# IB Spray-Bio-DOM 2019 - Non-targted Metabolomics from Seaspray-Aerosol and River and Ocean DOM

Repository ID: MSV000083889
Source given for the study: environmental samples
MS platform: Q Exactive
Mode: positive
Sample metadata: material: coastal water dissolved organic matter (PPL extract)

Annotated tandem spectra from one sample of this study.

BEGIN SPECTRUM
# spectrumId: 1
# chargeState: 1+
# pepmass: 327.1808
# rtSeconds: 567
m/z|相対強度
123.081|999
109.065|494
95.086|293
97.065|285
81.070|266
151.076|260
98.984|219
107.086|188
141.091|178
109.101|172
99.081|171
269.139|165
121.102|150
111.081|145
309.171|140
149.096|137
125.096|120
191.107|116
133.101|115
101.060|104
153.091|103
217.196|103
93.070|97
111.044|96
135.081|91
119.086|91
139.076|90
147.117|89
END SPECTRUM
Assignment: Best ion formula, uncertain: C17H27O6+. This ion alone may not settle the call. Estimated probability 0.85.

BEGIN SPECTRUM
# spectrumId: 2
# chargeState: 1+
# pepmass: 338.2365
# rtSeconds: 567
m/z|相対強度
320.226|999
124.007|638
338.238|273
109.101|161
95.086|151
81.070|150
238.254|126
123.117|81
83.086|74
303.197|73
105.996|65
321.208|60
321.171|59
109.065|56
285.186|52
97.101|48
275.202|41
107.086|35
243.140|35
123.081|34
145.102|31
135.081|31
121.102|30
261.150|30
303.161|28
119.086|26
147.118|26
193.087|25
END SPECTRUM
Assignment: Ion C16H36NO4S+, likely [M+H]+ of C16H35NO4S; structure open. Class: Organic sulfonic acids and derivatives. Estimated probability 0.95.
Possible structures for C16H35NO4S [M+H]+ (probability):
CCCCCCCCCCCCCC(O)C(N)CS(=O)(=O)O (in silico): 0.14
CCCCCCCCCCCCC(O)CC(N)CS(=O)(=O)O (in silico): 0.04
not listed: 0.82

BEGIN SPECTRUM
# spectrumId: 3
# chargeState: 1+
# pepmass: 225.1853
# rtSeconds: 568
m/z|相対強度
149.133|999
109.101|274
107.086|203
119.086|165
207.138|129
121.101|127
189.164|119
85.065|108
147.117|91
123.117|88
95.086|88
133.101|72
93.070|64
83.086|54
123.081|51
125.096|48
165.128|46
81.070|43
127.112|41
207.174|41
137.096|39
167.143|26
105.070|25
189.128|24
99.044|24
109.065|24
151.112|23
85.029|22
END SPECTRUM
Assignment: Ion C14H25O2+, likely [M+H]+ of C14H24O2; structure open. Estimated probability 0.74.

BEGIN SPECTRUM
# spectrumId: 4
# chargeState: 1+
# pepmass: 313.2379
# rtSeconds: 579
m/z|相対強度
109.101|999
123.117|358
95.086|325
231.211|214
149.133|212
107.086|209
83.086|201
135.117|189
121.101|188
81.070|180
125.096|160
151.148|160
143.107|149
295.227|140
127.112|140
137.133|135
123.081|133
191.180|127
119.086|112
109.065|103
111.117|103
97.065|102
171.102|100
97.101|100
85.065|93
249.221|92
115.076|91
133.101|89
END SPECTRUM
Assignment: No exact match. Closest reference: Nephrosteranic acid, CCCCCCCCCCCC1OC(=O)C(C)C1C(=O)O ([M+H]+ 299.2217), shifted by +14.0157 (+CH2). (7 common, 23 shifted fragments) Likely C18H32O4, observed as [M+H]+. Treat the relationship as a lead only.

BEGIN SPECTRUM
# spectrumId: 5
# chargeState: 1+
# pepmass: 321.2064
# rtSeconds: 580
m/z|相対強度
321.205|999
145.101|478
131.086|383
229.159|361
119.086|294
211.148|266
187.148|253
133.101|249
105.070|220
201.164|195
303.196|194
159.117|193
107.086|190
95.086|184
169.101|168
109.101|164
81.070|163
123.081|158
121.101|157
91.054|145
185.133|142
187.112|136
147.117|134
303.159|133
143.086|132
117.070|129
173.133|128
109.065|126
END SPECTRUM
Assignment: Level 3: related to the [M+H]+ ion of Verrucarol, CC1=CC2OC3CC(O)C(C)(C2(CO)CC1)C31CO1, with +C4H6 (+54.0470 Da). 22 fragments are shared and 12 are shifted. So [M+H]+ of C19H28O4. The scaffold is a hypothesis.

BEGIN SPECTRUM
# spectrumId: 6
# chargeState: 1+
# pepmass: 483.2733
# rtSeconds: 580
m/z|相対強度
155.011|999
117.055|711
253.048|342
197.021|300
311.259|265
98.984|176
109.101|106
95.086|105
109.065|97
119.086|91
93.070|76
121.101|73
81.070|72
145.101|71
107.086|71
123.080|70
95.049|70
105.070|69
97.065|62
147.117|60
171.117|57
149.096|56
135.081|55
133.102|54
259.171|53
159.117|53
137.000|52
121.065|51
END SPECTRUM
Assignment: Lipid LPG 16:1 (C22H43O9P, [M+H]+); chains and positions are not fixed. Estimated probability 0.91.

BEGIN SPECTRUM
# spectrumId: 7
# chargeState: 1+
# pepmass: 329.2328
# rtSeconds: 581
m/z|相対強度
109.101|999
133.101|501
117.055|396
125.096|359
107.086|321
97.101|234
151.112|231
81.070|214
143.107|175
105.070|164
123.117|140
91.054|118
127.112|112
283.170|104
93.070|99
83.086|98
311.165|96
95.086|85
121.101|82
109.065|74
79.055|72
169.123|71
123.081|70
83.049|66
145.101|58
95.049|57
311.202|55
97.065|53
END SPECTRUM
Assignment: Ion formula C18H33O5+; adduct and structure open. Estimated probability 0.99.

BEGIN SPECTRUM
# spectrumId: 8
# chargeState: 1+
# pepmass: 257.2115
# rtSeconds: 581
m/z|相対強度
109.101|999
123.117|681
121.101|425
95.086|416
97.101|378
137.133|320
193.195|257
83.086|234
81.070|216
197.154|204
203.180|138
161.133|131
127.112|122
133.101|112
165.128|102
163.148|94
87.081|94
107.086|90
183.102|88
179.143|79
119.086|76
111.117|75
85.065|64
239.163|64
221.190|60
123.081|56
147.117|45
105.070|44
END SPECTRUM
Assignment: Ion C15H29O3+, likely [M+H]+ of C15H28O3; structure open. Estimated probability 0.91.

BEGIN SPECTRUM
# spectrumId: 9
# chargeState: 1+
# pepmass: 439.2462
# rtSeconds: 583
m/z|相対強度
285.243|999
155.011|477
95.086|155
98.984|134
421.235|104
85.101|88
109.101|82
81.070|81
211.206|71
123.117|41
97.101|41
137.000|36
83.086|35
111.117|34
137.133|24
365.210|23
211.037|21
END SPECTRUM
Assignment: Ion formula C20H40O8P+; adduct and structure open. Class: Glycerophospholipids. Estimated probability 0.97.

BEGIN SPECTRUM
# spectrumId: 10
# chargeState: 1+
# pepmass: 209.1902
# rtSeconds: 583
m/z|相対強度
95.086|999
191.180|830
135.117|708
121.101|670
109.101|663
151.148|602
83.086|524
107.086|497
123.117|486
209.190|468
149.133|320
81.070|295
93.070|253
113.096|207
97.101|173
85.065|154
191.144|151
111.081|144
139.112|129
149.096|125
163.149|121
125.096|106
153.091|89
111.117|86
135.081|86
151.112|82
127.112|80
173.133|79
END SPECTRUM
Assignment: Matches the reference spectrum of FA 14:1: C14H26O2, ion [M+H-H2O]+. Belongs to fatty acid.

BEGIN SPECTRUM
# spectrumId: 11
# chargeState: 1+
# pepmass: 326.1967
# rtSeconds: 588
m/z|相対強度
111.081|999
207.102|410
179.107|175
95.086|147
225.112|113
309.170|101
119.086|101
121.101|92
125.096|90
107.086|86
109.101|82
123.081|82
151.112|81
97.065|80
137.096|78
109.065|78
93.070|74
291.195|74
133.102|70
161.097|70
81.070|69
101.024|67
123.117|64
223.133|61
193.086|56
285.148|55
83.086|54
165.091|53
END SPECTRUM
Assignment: Best ion formula, uncertain: C17H28NO5+. Estimated probability 0.88.

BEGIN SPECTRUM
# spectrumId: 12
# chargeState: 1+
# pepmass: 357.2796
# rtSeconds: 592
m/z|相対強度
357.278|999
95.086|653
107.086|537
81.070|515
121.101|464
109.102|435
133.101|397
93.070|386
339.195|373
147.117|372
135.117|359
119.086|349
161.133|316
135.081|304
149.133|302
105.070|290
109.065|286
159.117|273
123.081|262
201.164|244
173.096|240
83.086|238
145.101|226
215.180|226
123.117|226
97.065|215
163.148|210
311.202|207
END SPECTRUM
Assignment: Ion formula C24H37O2+; adduct and structure open. Estimated probability 0.97.

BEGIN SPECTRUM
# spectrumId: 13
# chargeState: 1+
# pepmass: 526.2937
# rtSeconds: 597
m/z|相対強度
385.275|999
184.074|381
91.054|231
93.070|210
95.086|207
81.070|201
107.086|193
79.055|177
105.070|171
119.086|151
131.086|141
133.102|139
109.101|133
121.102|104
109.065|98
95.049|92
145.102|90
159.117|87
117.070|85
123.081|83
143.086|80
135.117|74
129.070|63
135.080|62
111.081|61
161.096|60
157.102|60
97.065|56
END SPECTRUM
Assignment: Ion formula C27H45NO7P+; adduct and structure open. Class: Glycerophospholipids. Estimated probability 0.99.

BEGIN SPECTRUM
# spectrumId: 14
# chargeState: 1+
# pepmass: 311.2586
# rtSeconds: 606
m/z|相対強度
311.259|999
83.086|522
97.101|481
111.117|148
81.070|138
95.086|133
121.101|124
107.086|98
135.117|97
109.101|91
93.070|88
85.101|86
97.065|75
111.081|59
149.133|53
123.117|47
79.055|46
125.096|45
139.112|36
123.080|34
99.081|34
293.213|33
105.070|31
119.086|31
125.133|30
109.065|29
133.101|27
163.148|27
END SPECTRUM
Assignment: Ion formula C19H35O3+; adduct and structure open. Class: Glycerolipids. Estimated probability 1.00.

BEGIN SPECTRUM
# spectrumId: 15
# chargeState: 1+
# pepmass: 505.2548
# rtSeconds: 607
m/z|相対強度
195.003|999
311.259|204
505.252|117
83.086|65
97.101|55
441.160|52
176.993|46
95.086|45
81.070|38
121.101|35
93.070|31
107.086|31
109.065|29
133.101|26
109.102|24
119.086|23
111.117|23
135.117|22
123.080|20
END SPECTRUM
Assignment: Ion C22H43NaO9P+, likely [M+Na]+ of C22H43O9P; structure open. Class: Glycerophospholipids. Estimated probability 0.96.

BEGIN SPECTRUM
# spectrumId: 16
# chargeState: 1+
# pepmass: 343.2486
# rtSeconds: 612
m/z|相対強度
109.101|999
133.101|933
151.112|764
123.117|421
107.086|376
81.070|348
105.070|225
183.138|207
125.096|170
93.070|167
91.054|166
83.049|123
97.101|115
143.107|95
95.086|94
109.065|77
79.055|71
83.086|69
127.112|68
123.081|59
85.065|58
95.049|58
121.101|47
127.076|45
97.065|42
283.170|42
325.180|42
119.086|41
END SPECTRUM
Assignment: Ion formula C19H35O5+; adduct and structure open. Estimated probability 0.97.

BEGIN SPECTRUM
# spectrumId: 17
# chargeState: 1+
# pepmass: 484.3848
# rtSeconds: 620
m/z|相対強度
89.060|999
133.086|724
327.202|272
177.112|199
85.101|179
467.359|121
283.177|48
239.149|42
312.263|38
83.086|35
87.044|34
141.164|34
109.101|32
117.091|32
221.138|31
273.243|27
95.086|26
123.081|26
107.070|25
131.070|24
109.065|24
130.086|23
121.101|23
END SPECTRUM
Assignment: Ion C24H54NO8+, likely [M+NH4]+ of C24H50O8; structure open. Class: Organooxygen compounds. Estimated probability 0.99.
Possible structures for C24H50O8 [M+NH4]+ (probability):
CCCCCCCCCCOCCOCCOCCOCCOCCOCCOCCO: 0.50
not listed: 0.50

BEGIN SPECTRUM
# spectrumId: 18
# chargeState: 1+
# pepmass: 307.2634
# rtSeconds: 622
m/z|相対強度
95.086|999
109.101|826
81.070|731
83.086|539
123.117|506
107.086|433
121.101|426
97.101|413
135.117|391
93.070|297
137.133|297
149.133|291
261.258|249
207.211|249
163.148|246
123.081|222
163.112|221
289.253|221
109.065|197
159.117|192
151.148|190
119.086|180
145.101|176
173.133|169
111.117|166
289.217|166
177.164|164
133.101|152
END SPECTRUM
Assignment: Ion C20H35O2+, likely [M+H]+ of C20H34O2; structure open. Estimated probability 0.79.

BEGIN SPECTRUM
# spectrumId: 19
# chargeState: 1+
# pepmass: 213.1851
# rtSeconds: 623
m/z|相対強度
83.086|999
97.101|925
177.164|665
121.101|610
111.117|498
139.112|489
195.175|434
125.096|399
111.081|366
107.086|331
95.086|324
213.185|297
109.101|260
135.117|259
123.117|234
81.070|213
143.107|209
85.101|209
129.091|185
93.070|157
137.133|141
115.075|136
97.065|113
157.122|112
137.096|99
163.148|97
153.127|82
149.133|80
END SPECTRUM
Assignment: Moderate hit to delta-Tridecalactone, CCCCCCCCC1CCCC(=O)O1; C13H24O2 as [M+H]+. The formula is firmer than the structure. Class: Organoheterocyclic compounds > Lactones.

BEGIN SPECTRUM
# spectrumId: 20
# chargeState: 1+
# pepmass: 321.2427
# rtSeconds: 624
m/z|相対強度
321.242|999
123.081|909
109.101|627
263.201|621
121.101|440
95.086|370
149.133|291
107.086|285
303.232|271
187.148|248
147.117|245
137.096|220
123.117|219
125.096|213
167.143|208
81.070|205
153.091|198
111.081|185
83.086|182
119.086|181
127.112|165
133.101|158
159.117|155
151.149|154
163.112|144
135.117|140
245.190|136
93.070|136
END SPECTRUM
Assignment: Ion formula C20H33O3+; adduct and structure open. Estimated probability 1.00.
